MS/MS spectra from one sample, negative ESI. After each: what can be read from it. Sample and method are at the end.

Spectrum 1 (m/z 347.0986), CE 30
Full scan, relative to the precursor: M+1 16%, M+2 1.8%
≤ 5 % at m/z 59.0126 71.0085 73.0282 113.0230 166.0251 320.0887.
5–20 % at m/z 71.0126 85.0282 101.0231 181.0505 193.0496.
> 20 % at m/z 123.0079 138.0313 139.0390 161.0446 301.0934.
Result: Ion formula C14H19O10-; adduct and structure open. Likely class: Organooxygen compounds. Retention 241 s.
Annotated peaks: m/z 59.0126 C2H3O2-; m/z 71.0126 C3H3O2-; m/z 73.0282 C3H5O2-; m/z 85.0282 C4H5O2-; m/z 101.0231 C4H5O3-; m/z 113.0230 C5H5O3-; m/z 138.0313 C7H6O3-•; m/z 139.0390 C7H7O3-; m/z 161.0446 C6H9O5-; m/z 193.0496 C10H9O4-

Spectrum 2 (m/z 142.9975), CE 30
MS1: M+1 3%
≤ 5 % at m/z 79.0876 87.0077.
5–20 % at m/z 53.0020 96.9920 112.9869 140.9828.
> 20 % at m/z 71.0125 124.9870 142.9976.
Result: Ion formula C5H3O5-; adduct and structure open. Retention 228 s.
Annotated peaks: m/z 53.0020 C3HO- loss of C2H2O4; m/z 71.0125 C3H3O2- loss of C2O3; m/z 87.0077 C3H3O3- loss of C2O2; m/z 96.9920 C4HO3- loss of CH2O2; m/z 112.9869 C4HO4- loss of CH2O; m/z 142.9976 precursor

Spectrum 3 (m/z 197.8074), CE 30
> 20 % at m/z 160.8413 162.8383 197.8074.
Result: Unknown. Retention 239 s.

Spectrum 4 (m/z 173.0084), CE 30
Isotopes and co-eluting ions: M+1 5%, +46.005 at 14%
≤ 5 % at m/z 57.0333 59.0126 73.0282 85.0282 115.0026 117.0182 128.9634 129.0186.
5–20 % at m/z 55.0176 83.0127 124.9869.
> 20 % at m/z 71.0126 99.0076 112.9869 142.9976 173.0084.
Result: C6H6O6, seen as [M-H]-. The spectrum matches Dehydroascorbic acid, O=C1OC(C(O)CO)C(=O)C1=O (MSI level 2). Class: Organoheterocyclic compounds / Lactones. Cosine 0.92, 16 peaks. Retention 238 s.
Annotated peaks: m/z 55.0176 C3H3O-; m/z 57.0333 C3H5O-; m/z 59.0126 C2H3O2- acetate or sugar cross-ring ion; m/z 71.0126 C3H3O2-; m/z 73.0282 C3H5O2- loss of C3O4; m/z 83.0127 C4H3O2- loss of C2H2O4; m/z 85.0282 C4H5O2- loss of C2O4; m/z 99.0076 C4H3O3- loss of C2H2O3; m/z 112.9869 C4HO4- (piece *C1OC(=O)C(=O)C1=O); m/z 115.0026 C4H3O4- loss of C2H2O2; m/z 129.0186 C5H5O4- loss of CO2; m/z 142.9976 C5H3O5- loss of CH2O; m/z 173.0084 precursor

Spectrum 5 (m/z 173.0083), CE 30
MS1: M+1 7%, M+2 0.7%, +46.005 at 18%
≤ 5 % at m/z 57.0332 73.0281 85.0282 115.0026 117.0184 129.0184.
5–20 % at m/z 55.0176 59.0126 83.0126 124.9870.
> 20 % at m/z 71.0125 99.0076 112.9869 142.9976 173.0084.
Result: Level 2: Dehydroascorbic acid | C6H6O6 | [M-H]- | O=C1OC(C(O)CO)C(=O)C1=O. Belongs to Organoheterocyclic compounds > Lactones. Retention 242 s.
Annotated peaks: m/z 55.0176 C3H3O-; m/z 57.0332 C3H5O-; m/z 59.0126 C2H3O2- acetate or sugar cross-ring ion; m/z 71.0125 C3H3O2-; m/z 73.0281 C3H5O2- loss of C3O4; m/z 83.0126 C4H3O2- loss of C2H2O4; m/z 85.0282 C4H5O2- loss of C2O4; m/z 99.0076 C4H3O3- loss of C2H2O3; m/z 112.9869 C4HO4- (piece *C1OC(=O)C(=O)C1=O); m/z 115.0026 C4H3O4- loss of C2H2O2; m/z 129.0184 C5H5O4- loss of CO2; m/z 142.9976 C5H3O5- loss of CH2O; m/z 173.0084 precursor

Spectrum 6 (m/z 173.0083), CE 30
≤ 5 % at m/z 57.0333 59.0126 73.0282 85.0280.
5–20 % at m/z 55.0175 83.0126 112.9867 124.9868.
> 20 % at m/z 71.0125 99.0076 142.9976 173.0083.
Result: Putatively Dehydroascorbic acid (C6H6O6, [M-H]-): O1C(=O)C(=O)C(=O)C1C(O)CO. (Lactones). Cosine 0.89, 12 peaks. Retention 224 s.
Annotated peaks: m/z 55.0175 C3H3O-; m/z 57.0333 C3H5O-; m/z 59.0126 C2H3O2- acetate or sugar cross-ring ion; m/z 71.0125 C3H3O2-; m/z 73.0282 C3H5O2- loss of C3O4; m/z 83.0126 C4H3O2- loss of C2H2O4; m/z 85.0280 C4H5O2- loss of C2O4; m/z 99.0076 C4H3O3- loss of C2H2O3; m/z 112.9867 C4HO4- (piece *C1OC(=O)C(=O)C1=O); m/z 142.9976 C5H3O5- loss of CH2O; m/z 173.0083 precursor

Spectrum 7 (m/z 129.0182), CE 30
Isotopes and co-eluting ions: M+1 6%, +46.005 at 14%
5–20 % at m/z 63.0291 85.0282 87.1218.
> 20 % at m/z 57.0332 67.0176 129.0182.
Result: Ion formula C5H5O4-; adduct and structure open. Retention 232 s.
Annotated peaks: m/z 57.0332 C3H5O- loss of C2O3; m/z 67.0176 C4H3O- loss of CH2O3; m/z 85.0282 C4H5O2- loss of CO2; m/z 129.0182 precursor

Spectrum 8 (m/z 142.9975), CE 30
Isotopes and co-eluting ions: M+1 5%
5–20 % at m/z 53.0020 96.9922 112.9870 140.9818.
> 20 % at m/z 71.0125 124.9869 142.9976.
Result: Ion formula C5H3O5-; adduct and structure open. Retention 235 s.
Annotated peaks: m/z 53.0020 C3HO- loss of C2H2O4; m/z 71.0125 C3H3O2- loss of C2O3; m/z 96.9922 C4HO3- loss of CH2O2; m/z 112.9870 C4HO4- loss of CH2O; m/z 142.9976 precursor

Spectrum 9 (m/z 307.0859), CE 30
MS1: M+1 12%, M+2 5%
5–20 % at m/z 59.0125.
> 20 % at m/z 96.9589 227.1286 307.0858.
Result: Not annotated. Retention 226 s.

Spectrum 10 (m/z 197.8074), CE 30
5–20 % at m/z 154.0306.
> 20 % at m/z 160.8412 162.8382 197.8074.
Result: No confident match or formula. Retention 231 s.

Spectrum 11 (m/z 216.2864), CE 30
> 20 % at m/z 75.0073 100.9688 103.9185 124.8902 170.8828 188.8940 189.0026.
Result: Unassigned. Retention 226 s.

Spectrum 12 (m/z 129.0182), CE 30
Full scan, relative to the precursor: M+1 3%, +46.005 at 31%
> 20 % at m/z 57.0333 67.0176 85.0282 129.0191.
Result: Ion formula C5H5O4-; adduct and structure open. Retention 239 s.
Annotated peaks: m/z 57.0333 C3H5O- loss of C2O3; m/z 67.0176 C4H3O- loss of CH2O3; m/z 85.0282 C4H5O2- loss of CO2; m/z 129.0191 precursor

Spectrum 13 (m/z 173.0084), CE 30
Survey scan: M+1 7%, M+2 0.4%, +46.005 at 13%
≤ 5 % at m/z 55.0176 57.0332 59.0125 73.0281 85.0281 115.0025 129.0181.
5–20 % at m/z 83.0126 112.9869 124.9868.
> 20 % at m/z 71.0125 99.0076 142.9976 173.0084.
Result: Neutral formula C6H6O6 ([M-H]-); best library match Dehydroascorbic acid, SMILES OCC(O)C1OC(=O)C(=O)C1=O. A positional isomer or stereoisomer could give the same spectrum. Compound class: Organoheterocyclic compounds / Lactones. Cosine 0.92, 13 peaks. Retention 235 s.
Annotated peaks: m/z 55.0176 C3H3O-; m/z 57.0332 C3H5O-; m/z 59.0125 C2H3O2- acetate or sugar cross-ring ion; m/z 71.0125 C3H3O2-; m/z 73.0281 C3H5O2- loss of C3O4; m/z 83.0126 C4H3O2- loss of C2H2O4; m/z 85.0281 C4H5O2- loss of C2O4; m/z 99.0076 C4H3O3- loss of C2H2O3; m/z 112.9869 C4HO4- (piece *C1OC(=O)C(=O)C1=O); m/z 115.0025 C4H3O4- loss of C2H2O2; m/z 129.0181 C5H5O4- loss of CO2; m/z 142.9976 C5H3O5- loss of CH2O; m/z 173.0084 precursor

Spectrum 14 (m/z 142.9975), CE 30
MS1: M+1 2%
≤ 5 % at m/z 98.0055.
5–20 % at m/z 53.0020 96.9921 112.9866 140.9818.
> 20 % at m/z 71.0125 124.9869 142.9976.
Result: Ion formula C5H3O5-; adduct and structure open. Retention 239 s.
Annotated peaks: m/z 53.0020 C3HO- loss of C2H2O4; m/z 71.0125 C3H3O2- loss of C2O3; m/z 96.9921 C4HO3- loss of CH2O2; m/z 112.9866 C4HO4- loss of CH2O; m/z 142.9976 precursor

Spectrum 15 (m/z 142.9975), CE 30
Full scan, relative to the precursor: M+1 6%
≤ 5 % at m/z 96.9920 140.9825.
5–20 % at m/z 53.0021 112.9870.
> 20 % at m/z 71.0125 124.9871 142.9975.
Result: Ion formula C5H3O5-; adduct and structure open. Retention 232 s.
Annotated peaks: m/z 53.0021 C3HO- loss of C2H2O4; m/z 71.0125 C3H3O2- loss of C2O3; m/z 96.9920 C4HO3- loss of CH2O2; m/z 112.9870 C4HO4- loss of CH2O; m/z 142.9975 precursor

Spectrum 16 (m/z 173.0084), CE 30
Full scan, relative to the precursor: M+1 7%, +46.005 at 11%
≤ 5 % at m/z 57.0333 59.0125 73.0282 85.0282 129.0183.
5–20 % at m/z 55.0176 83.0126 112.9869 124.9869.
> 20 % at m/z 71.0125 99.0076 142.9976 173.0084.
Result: C6H6O6, seen as [M-H]-. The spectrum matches Dehydroascorbic acid, O=C1OC(C(O)CO)C(=O)C1=O (MSI level 2). Isomers are not excluded. (Organoheterocyclic compounds / Lactones). Retention 228 s.
Annotated peaks: m/z 55.0176 C3H3O-; m/z 57.0333 C3H5O-; m/z 59.0125 C2H3O2- acetate or sugar cross-ring ion; m/z 71.0125 C3H3O2-; m/z 73.0282 C3H5O2- loss of C3O4; m/z 83.0126 C4H3O2- loss of C2H2O4; m/z 85.0282 C4H5O2- loss of C2O4; m/z 99.0076 C4H3O3- loss of C2H2O3; m/z 112.9869 C4HO4- (piece *C1OC(=O)C(=O)C1=O); m/z 129.0183 C5H5O4- loss of CO2; m/z 142.9976 C5H3O5- loss of CH2O; m/z 173.0084 precursor

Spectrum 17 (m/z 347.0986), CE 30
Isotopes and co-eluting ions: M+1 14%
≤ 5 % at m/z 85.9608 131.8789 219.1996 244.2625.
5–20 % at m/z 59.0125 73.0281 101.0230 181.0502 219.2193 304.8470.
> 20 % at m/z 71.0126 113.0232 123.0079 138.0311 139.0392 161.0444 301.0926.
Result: Ion formula C14H19O10-; adduct and structure open. Likely class: Organooxygen compounds. Retention 237 s.
Annotated peaks: m/z 59.0125 C2H3O2-; m/z 71.0126 C3H3O2-; m/z 73.0281 C3H5O2-; m/z 101.0230 C4H5O3-; m/z 113.0232 C5H5O3-; m/z 138.0311 C7H6O3-•; m/z 139.0392 C7H7O3-; m/z 161.0444 C6H9O5-; m/z 181.0502 C9H9O4-

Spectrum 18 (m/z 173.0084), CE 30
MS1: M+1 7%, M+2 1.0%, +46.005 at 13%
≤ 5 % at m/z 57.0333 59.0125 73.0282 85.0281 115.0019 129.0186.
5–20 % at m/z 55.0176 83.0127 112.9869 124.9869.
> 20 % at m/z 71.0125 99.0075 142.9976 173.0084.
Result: Level 2: Dehydroascorbic acid | C6H6O6 | [M-H]- | O=C1OC(C(O)CO)C(=O)C1=O. Compound class: Organoheterocyclic compounds / Lactones. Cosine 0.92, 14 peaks. Retention 231 s.
Annotated peaks: m/z 55.0176 C3H3O-; m/z 57.0333 C3H5O-; m/z 59.0125 C2H3O2- acetate or sugar cross-ring ion; m/z 71.0125 C3H3O2-; m/z 73.0282 C3H5O2- loss of C3O4; m/z 83.0127 C4H3O2- loss of C2H2O4; m/z 85.0281 C4H5O2- loss of C2O4; m/z 99.0075 C4H3O3- loss of C2H2O3; m/z 112.9869 C4HO4- (piece *C1OC(=O)C(=O)C1=O); m/z 115.0019 C4H3O4- loss of C2H2O2; m/z 129.0186 C5H5O4- loss of CO2; m/z 142.9976 C5H3O5- loss of CH2O; m/z 173.0084 precursor

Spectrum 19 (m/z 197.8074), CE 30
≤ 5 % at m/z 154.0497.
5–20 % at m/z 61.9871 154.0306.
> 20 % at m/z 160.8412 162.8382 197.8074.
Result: Unknown. Retention 228 s.

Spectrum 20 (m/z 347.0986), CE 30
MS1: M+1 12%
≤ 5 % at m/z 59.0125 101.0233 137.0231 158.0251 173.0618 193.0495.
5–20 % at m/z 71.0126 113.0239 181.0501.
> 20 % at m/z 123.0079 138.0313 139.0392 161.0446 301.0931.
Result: Ion formula C14H19O10-; adduct and structure open. Likely class: Organooxygen compounds. Retention 233 s.
Annotated peaks: m/z 59.0125 C2H3O2-; m/z 71.0126 C3H3O2-; m/z 101.0233 C4H5O3-; m/z 113.0239 C5H5O3-; m/z 138.0313 C7H6O3-•; m/z 139.0392 C7H7O3-; m/z 161.0446 C6H9O5-; m/z 181.0501 C9H9O4-; m/z 193.0495 C10H9O4-

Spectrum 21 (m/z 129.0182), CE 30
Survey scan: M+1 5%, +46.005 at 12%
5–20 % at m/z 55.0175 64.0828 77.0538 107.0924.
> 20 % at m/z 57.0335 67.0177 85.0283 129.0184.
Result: Ion formula C5H5O4-; adduct and structure open. Retention 228 s.
Annotated peaks: m/z 55.0175 C3H3O- loss of C2H2O3; m/z 57.0335 C3H5O- loss of C2O3; m/z 67.0177 C4H3O- loss of CH2O3; m/z 85.0283 C4H5O2- loss of CO2; m/z 129.0184 precursor

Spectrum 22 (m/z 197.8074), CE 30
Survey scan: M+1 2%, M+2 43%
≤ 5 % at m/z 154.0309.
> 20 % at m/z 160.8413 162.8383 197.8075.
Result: Unassigned. Retention 235 s.

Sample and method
Sample origin: Arabidopsis thaliana
Acquired on: Thermo Q Exactive HF hybrid Orbitrap
This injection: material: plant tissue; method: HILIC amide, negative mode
Data set: Arabidopsis Nit1 knockout metabolomics
